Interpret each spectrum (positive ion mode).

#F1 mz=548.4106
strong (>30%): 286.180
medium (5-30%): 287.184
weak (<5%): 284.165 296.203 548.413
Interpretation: Unknown. Retention 674 s.

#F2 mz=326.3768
strong (>30%): 186.221 [C12H28N+] 326.378 [C22H48N+ (precursor)]
weak (<5%): 71.088 85.065 153.063 187.225 197.077 221.118 227.113 230.111
Interpretation: Didecyl-dimethylammonium, CCCCCCCCCC[N+](C)(C)CCCCCCCCCC or a close isomer (C22H48N, [M]+). Confidence 0.91. Retention 681 s.
Chance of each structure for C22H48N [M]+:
  0.91 Didecyl-dimethylammonium, CCCCCCCCCC[N+](C)(C)CCCCCCCCCC
  0.09 other

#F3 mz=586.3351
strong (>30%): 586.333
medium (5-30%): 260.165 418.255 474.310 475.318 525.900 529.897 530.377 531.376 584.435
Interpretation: No annotation. Retention 673 s.

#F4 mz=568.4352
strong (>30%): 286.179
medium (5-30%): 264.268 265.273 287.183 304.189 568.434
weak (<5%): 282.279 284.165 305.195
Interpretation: No confident match or formula. Retention 650 s.

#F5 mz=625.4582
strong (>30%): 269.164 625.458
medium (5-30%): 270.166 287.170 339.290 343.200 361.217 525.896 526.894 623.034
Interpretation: No annotation. Retention 626 s.

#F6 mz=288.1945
strong (>30%): 175.062 [C10H9NO2+•] 288.194 [C18H26NO2+ (precursor)]
medium (5-30%): 159.068 [C10H9NO+•] 176.067 186.052 188.070 [C11H10NO2+] 286.173
weak (<5%): 97.066 187.056 272.261
Interpretation: Composition C18H26NO2+; not identified further. Likely class: Quinolines and derivatives. Confidence 0.97. Retention 671 s.

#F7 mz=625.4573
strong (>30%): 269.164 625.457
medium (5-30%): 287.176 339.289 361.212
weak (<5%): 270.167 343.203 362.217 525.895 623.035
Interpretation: No confident match or formula. Retention 624 s.

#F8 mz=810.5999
strong (>30%): 146.982 [C2H5NaO4P+] 184.073 810.599 [C44H86NNaO8P+ (precursor)]
medium (5-30%): 185.076 605.557 626.516 627.527 628.536 751.525 [C41H77NaO8P+ (C3H9N lost)] 752.527
Interpretation: Composition C44H86NNaO8P+; not identified further. Confidence 0.95. Retention 774 s.

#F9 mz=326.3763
strong (>30%): 186.221 [C12H28N+] 326.377 [C22H48N+ (precursor)]
weak (<5%): 141.068 184.210 187.227 229.106
Interpretation: Composition C22H48N+; not identified further. Confidence 1.00. Retention 697 s.

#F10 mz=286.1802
strong (>30%): 175.062 [C10H9NO2+•] 186.055 [C11H8NO2+] 286.180 [C18H24NO2+ (precursor)]
medium (5-30%): 146.059 147.067 [C9H9NO+•] 174.055 [C10H8NO2+] 176.067 188.070 [C11H10NO2+ (C7H14 lost)] 189.074 202.086 [C12H12NO2+ (C6H12 lost)]
Interpretation: C18H24NO2+; most likely C18H23NO2 as [M+H]+. No structure assigned. Confidence 0.95. Retention 624 s.
Chance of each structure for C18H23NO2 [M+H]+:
  0.30 1-hydroxy-2-(non-1-en-1-yl)quinolin-4-one, CCCCCCCC=Cc1cc(=O)c2ccccc2n1O
  0.12 CCCCCCCC=Cc1[nH]c2ccccc2c(=O)c1O (in silico)
  0.58 other

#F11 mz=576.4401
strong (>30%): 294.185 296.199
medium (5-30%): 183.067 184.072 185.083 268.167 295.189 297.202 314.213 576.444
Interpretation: Not annotated. Retention 634 s.

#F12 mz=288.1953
strong (>30%): 288.195 [C18H26NO2+ (precursor)]
medium (5-30%): 175.062 [C10H9NO2+•] 188.072 [C11H10NO2+]
weak (<5%): 121.046 144.041 148.072 176.068 186.055 187.060 189.077
Interpretation: Composition C18H26NO2+; not identified further. Likely class: Quinolines and derivatives. Confidence 1.00. Retention 639 s.

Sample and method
Sample origin: Pseudomonas aeruginosa
Mass spectrometer: impact
Time: 72 h
Setting: static 24-well plate, 37 C
Strain: PAO1
Porcine gastric mucin % w/v: 0.5
Medium: Romling artificial sputum medium
Dataset: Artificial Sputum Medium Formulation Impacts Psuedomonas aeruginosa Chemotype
Tags: artificial sputum medium, ASM, Biofilm
Accession: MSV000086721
